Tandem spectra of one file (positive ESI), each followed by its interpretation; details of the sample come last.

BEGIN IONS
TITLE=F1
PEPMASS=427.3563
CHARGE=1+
121.0999 62 C9H13+
133.1003 58 C10H13+
147.1155 65 C11H15+
159.1163 69 C12H15+
161.1317 58 C12H17+
175.1474 71 C13H19+
177.1623 100 C13H21+
189.1623 77 C14H21+
201.1628 72 C15H21+
409.3474 70
END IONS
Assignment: The ion is C29H47O2+. Retention time: 7.5 min.

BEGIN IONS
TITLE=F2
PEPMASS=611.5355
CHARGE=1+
115.0867 100 C5H11N2O+
116.0693 24 C5H10NO2+
333.2890 11 C21H37N2O+
351.2994 38 C21H39N2O2+
352.2888 25
357.3109 16 C20H41N2O3+
365.3153 13 C22H41N2O2+
366.3026 13
369.3090 40 C21H41N2O3+
611.5358 41 C36H71N2O5+ (precursor)
END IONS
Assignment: Likely formula C36H70N2O5 ([M+H]+, ion C36H71N2O5+). Retention time: 8.8 min.
Chance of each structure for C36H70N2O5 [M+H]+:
- CCCCCCCCCCCCCC(CC(=O)NC(CCCN)C(=O)O)OC(=O)CCCCCCCCCCCC(C)C (in silico) 8%
- CCCCCCCCCCCCCCC(=O)OC(CCCCCCCCCCCCC)CC(=O)NC(CCCN)C(=O)O (in silico) 3%
- CC(C)CCCCCCCCCCCC(=O)OC(CCCCCCCCCCC(C)C)CC(=O)NC(CCCN)C(=O)O (in silico) 3%
- something else 86%

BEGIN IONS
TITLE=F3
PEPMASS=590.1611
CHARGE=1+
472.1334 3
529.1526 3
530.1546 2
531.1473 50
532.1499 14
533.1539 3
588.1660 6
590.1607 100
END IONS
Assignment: Precursor ion composition C28H22F2N7O6+; no structure assigned. Retention time: 5.3 min.

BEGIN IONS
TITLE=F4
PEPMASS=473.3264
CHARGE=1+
121.1014 34 C9H13+
135.1154 31 C10H15+
149.1317 45 C11H17+
173.1313 58 C13H17+
177.1630 100 C13H21+
189.1636 36 C14H21+
201.1292 31
215.1392 32
219.1364 47 C14H19O2+
455.3155 33 C29H43O4+ (H2O lost)
END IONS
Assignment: The ion is C29H45O5+. Retention time: 5.6 min.

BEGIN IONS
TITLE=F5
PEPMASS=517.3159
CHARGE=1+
119.0855 55 C9H11+
159.1159 77 C12H15+
173.1315 79 C13H17+
175.1462 98
183.1149 58
185.1322 81 C14H17+
187.1463 67
215.1450 60
221.1528 100 C14H21O2+
453.3002 86 C29H41O4+ (CH2O2 + H2O lost)
END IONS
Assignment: Likely formula C30H44O7 ([M+H]+, ion C30H45O7+). Retention time: 4.9 min.

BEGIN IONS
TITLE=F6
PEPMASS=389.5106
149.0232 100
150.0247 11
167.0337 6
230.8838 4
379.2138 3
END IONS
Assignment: Not annotated. Retention time: 9.0 min.

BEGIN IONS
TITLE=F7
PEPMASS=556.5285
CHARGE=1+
240.2650 15
252.2675 41 C17H34N+
266.2828 23 C18H36N+
270.2790 100 C17H36NO+
271.2848 17
312.2884 21 C19H38NO2+
520.5050 62 C34H66NO2+ (2 H2O lost)
521.5078 28
538.5181 91 C34H68NO3+ (H2O lost)
539.5240 25
END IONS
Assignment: Likely formula C34H69NO4 ([M+H]+, ion C34H70NO4+). Class: Sphingolipids. Retention time: 9.9 min.

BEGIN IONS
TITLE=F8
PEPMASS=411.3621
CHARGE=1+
109.1009 96 C8H13+
121.1002 70 C9H13+
133.1006 82 C10H13+
135.1157 64 C10H15+
147.1159 64 C11H15+
161.1325 91 C12H17+
175.1469 100 C13H19+
189.1636 82 C14H21+
201.1634 70 C15H21+
203.1797 94 C15H23+
END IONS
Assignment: Level 3: related to the [M+H]+ ion of Soyaspongenol C, CC1(C)C=CC2(C)CCC3(C)C(=CCC4C5(C)CCC(O)C(C)(CO)C5CCC43C)C2C1, with -CH2O (-30.0106 Da). That gives C29H46O ([M+H]+). The formula is firmer than the structure. Retention time: 8.1 min.

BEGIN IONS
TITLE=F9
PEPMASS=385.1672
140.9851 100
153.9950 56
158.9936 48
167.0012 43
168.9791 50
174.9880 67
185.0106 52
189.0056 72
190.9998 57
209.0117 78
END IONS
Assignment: Unknown. Retention time: 7.8 min.

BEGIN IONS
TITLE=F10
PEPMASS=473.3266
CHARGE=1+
119.0834 53
145.1018 47
159.1158 65 C12H15+
173.1315 79 C13H17+
177.1623 100 C13H21+
185.1317 93 C14H17+
187.1487 73
201.1641 52 C15H21+
219.1380 48 C14H19O2+
455.3142 56 C29H43O4+ (H2O lost)
END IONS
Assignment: Likely formula C29H44O5 ([M+H]+, ion C29H45O5+). Retention time: 5.6 min.

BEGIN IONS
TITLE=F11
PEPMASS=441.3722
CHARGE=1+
95.0855 56 C7H11+
109.1011 37 C8H13+
135.1166 40 C10H15+
163.1473 47 C12H19+
187.1467 47 C14H19+
201.1637 71 C15H21+
203.1785 40 C15H23+
227.1795 42 C17H23+
229.1943 100 C17H25+
245.1886 44
END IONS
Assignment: Level 2: Soyaspongenol C | C30H48O2 | [M+H]+ | CC1(C)C=CC2(C)CCC3(C)C(=CCC4C5(C)CCC(O)C(C)(CO)C5CCC43C)C2C1 A positional isomer or stereoisomer could give the same spectrum. (Lipids and lipid-like molecules > Prenol lipids). Retention time: 7.2 min.

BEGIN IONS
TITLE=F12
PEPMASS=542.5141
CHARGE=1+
109.1023 21
252.2674 53 C17H34N+
256.2627 24 C16H34NO+
266.2841 11 C18H36N+
270.2793 100 C17H36NO+
312.2976 12
506.4892 50 C33H64NO2+ (2 H2O lost)
507.4945 23
524.5017 93 C33H66NO3+ (H2O lost)
525.5035 18
END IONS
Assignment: Likely formula C33H67NO4 ([M+H]+, ion C33H68NO4+). Class: Sphingolipids. Retention time: 9.8 min.

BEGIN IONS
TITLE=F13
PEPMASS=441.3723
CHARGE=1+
121.1005 64 C9H13+
135.1160 64 C10H15+
147.1166 68 C11H15+
161.1317 86 C12H17+
163.1473 100 C12H19+
175.1477 86 C13H19+
203.1787 100 C15H23+
215.1788 66 C16H23+
229.1949 99 C17H25+
423.3612 61 C30H47O+ (H2O lost)
END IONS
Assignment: Putatively Soyaspongenol C (C30H48O2, [M+H]+): CC1(C)C=CC2(C)CCC3(C)C(=CCC4C5(C)CCC(O)C(C)(CO)C5CCC43C)C2C1. Retention time: 7.3 min.

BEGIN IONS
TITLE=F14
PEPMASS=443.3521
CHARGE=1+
119.0842 17 C9H11+
133.1006 25 C10H13+
135.1174 18
136.0755 21
147.1168 38 C11H15+
161.1320 23 C12H17+
175.1478 42 C13H19+
189.1631 100 C14H21+
203.1797 25 C15H23+
397.3459 30 C28H45O+ (CH2O2 lost)
END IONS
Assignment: The ion is C29H47O3+. Retention time: 7.7 min.
Chance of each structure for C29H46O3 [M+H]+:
- CC(=O)C1CCC2(C=O)CCC3(C)C(CCC4C5(C)CCC(O)C(C)(C)C5CCC43C)C12 18%
- C=C(C)C1CCC2(C(=O)O)CCC3C(CCC4C3(C)CCC3C(C)(C)C(O)CCC34C)C12 8%
- something else 74%

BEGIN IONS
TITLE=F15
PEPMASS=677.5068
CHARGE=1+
128.0321 3 C3H7NNaO3+
348.2438 2 C25H32O+•
417.2687 2
435.2809 15 C22H40N2NaO5+
436.2838 4
572.4625 2 C34H63NNaO4+ (C3H7NO3 lost)
590.4709 9 C34H65NNaO5+ (C3H5NO2 lost)
591.4764 7
659.4953 5 C37H68N2NaO6+ (H2O lost)
677.5069 100 C37H70N2NaO7+ (precursor)
END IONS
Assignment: Likely formula C37H70N2O7 ([M+Na]+, ion C37H70N2NaO7+). Class: Carboxylic acids and derivatives. Retention time: 10.0 min.
Chance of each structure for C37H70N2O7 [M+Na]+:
- CC(C)CCCCCCCCCCCC(=O)OC(CCCCCCCCCCCC(C)C)CC(=O)NCC(=O)NC(CO)C(=O)O 48%
- NAGlySer 15:0/17:0, CCCCCCCCCCCCCCC(=O)OC(CCCCCCCC)CCCCCCCC(=O)NCC(=O)NC(CO)C(=O)O 7%
- CCCC(C)CCCCCCCCCC(CC(=O)NCC(=O)NC(CO)C(=O)O)OC(=O)CCCCCCCCCCCC(C)C 5%
- something else 40%

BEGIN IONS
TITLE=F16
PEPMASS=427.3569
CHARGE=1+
133.1009 34 C10H13+
147.1169 42 C11H15+
159.1172 35 C12H15+
161.1321 44 C12H17+
175.1475 62 C13H19+
177.1624 39 C13H21+
189.1632 59 C14H21+
201.1631 100 C15H21+
215.1789 65 C16H23+
409.3459 56 C29H45O+ (H2O lost)
END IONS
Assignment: The ion is C29H47O2+. Retention time: 8.2 min.

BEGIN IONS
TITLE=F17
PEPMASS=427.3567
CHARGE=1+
121.1009 41 C9H13+
133.0999 49 C10H13+
149.1314 54 C11H17+
159.1160 43 C12H15+
175.1489 40
177.1631 100 C13H21+
189.1638 50 C14H21+
201.1624 39 C15H21+
203.1780 38 C15H23+
215.1779 39 C16H23+
END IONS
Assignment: The ion is C29H47O2+. Retention time: 7.5 min.

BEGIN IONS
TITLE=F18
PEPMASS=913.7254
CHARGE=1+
219.1736 14 C15H23O+
245.1896 23 C17H25O+
381.3182 12
409.3470 15 C29H45O+
421.3458 37 C30H45O+
422.3490 17
439.3573 100 C30H47O2+
440.3567 25
457.3668 19 C30H49O3+
467.3485 42 C31H47O3+
END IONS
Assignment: The ion is C60H97O6+. Class: Prenol lipids. Retention time: 7.5 min.

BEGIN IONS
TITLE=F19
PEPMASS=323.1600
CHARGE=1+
124.0753 25 C7H10NO+ (C9H13NO4 lost)
136.0753 68 C8H10NO+ (C8H13NO4 lost)
137.0779 16
138.0884 9
149.1093 9
163.1222 6 C10H15N2+ (C6H8O5 lost)
164.0696 100 C9H10NO2+ (C7H13NO3 lost)
165.0735 27
182.0772 13
220.1366 6
END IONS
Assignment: The ion is C16H23N2O5+. Retention time: 3.1 min.

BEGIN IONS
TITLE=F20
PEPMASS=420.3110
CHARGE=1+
149.0599 40 C9H9O2+
161.0600 48 C10H9O2+
164.0718 36
165.0533 27 C9H9O3+
175.0751 26 C11H11O2+
193.0494 52 C10H9O4+
357.2785 24 C24H37O2+ (CH5NO2 lost)
374.3040 100 C24H40NO2+ (CH2O2 lost)
375.3052 29
420.3106 85 C25H42NO4+ (precursor)
END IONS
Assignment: Likely formula C25H41NO4 ([M+H]+, ion C25H42NO4+). Retention time: 6.4 min.
Chance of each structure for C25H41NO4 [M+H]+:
- CCCCCCCCCCCCCCCC1NC(C(=O)O)Cc2cc(O)c(O)cc21 (in silico) 16%
- something else 84%

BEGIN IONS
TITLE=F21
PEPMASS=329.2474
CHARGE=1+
93.0696 61 C7H9+
105.0705 65 C8H9+
117.0694 61 C9H9+
119.0840 61
131.0847 100 C10H11+ (C12H22O2 lost)
133.1018 61
145.1009 74 C11H13+ (C11H20O2 lost)
147.1151 60
159.1168 65 C12H15+ (C10H18O2 lost)
329.2479 61 C22H33O2+ (precursor)
END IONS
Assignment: The ion is C22H33O2+. Retention time: 7.8 min.

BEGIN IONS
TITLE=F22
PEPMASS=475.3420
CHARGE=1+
119.0853 37 C9H11+
145.0998 48 C11H13+
159.1162 36 C12H15+
161.1321 47 C12H17+
173.1317 66 C13H17+
175.1471 70 C13H19+
187.1474 100 C14H19+
189.1623 35 C14H21+
201.1623 53 C15H21+
233.1532 89 C15H21O2+
END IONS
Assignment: Likely formula C29H46O5 ([M+H]+, ion C29H47O5+). Class: Prenol lipids. Retention time: 5.3 min.

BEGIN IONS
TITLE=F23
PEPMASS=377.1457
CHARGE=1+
172.0867 22 C10H10N3+
173.0886 4
198.0665 6
200.0819 6 C11H10N3O+ (C6H11NO5 lost)
216.0770 17
243.0873 100 C12H11N4O2+ (C5H10O4 lost)
244.0920 14
359.1317 5
377.1469 24 C17H21N4O6+ (precursor)
END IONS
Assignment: Formula C17H20N4O6, ion [M+H]+. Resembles Riboflavin (Cc1cc2nc3c(O)nc(=O)nc-3n(CC(O)C(O)C(O)CO)c2cc1C) but not peak for peak; possibly an isomer. Belongs to Organoheterocyclic compounds / Pteridines and derivatives. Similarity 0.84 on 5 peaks. Retention time: 2.8 min.

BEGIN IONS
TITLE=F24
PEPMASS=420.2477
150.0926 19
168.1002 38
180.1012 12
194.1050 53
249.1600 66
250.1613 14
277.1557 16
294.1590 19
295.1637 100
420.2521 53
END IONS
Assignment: Unknown. Retention time: 3.7 min.

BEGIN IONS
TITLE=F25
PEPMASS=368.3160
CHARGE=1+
128.0706 25 C6H10NO2+
129.0509 6
140.0702 100 C7H10NO2+
154.0872 7
240.2686 44 C16H34N+ (C6H8O3 lost)
290.2824 10 C20H36N+ (C2H6O3 lost)
332.2986 6
350.3032 17 C22H40NO2+ (H2O lost)
351.3109 10
368.3167 98 C22H42NO3+ (precursor)
END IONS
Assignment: The ion is C22H42NO3+. Retention time: 8.4 min.

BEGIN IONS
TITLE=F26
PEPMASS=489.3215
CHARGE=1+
133.1004 54 C10H13+
145.1014 50 C11H13+
147.1164 47 C11H15+
161.1308 66
173.1321 82 C13H17+
175.1476 81 C13H19+
187.1476 100 C14H19+
191.1418 65 C13H19O+
193.1577 53 C13H21O+
407.2934 48 C28H39O2+ (CH6O4 lost)
END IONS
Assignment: Likely formula C29H44O6 ([M+H]+, ion C29H45O6+). Retention time: 5.0 min.
Chance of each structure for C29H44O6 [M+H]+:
- CC1(C)CCC2(C(=O)O)CCC3=C(CCC4C3(C)CCC3C4(C)CC(O)C(O)C3(C)C(=O)O)C2C1 15%
- something else 85%

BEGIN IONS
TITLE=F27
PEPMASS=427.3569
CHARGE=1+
109.1017 46 C8H13+
133.0999 71 C10H13+
145.0992 47
149.1305 44
159.1173 68
161.1302 57
175.1474 74 C13H19+
187.1473 47 C14H19+
189.1625 100 C14H21+
201.1632 61 C15H21+
END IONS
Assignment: The ion is C29H47O2+. Retention time: 6.7 min.

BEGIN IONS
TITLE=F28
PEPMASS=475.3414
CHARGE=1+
145.1011 37 C11H13+
147.1144 38
159.1171 61 C12H15+
161.1315 44 C12H17+
173.1313 38 C13H17+
175.1481 100 C13H19+
187.1469 63 C14H19+
201.1631 72 C15H21+
233.1555 50
439.3163 36
END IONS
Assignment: Level 3: related to the [M+H]+ ion of ilexgeninA, CC1CCC2(C(=O)O)CCC3(C)C(=CCC4C5(C)CCC(O)C(C)(C(=O)O)C5CCC43C)C2C1(C)O, with -CO (-27.9949 Da). So [M+H]+ of C29H46O5. The formula is firmer than the structure. Retention time: 5.7 min.

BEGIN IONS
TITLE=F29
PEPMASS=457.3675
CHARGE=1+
95.0848 64 C7H11+
119.0836 35
149.1317 72 C11H17+
159.1164 41 C12H15+
189.1636 49 C14H21+
201.1638 69 C15H21+
219.1733 41 C15H23O+
227.1790 54 C17H23+
245.1896 100 C17H25O+
421.3466 41 C30H45O+ (2 H2O lost)
END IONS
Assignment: The ion is C30H49O3+. Retention time: 7.5 min.

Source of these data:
Sample origin: Mus musculus
Acquired on: impact
Study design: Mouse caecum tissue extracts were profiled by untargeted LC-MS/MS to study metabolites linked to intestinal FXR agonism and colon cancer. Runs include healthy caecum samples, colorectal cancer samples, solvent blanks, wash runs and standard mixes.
Run details: method: C18 RP-UHPLC, Bruker Maxis Impact, positive ESI; material: caecum tissue; extract: methanol-water (1:1); health: healthy
Title: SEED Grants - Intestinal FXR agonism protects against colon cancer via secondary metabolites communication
Keywords: SEED Grants, Mouse, GNPS, Metabolomics
MassIVE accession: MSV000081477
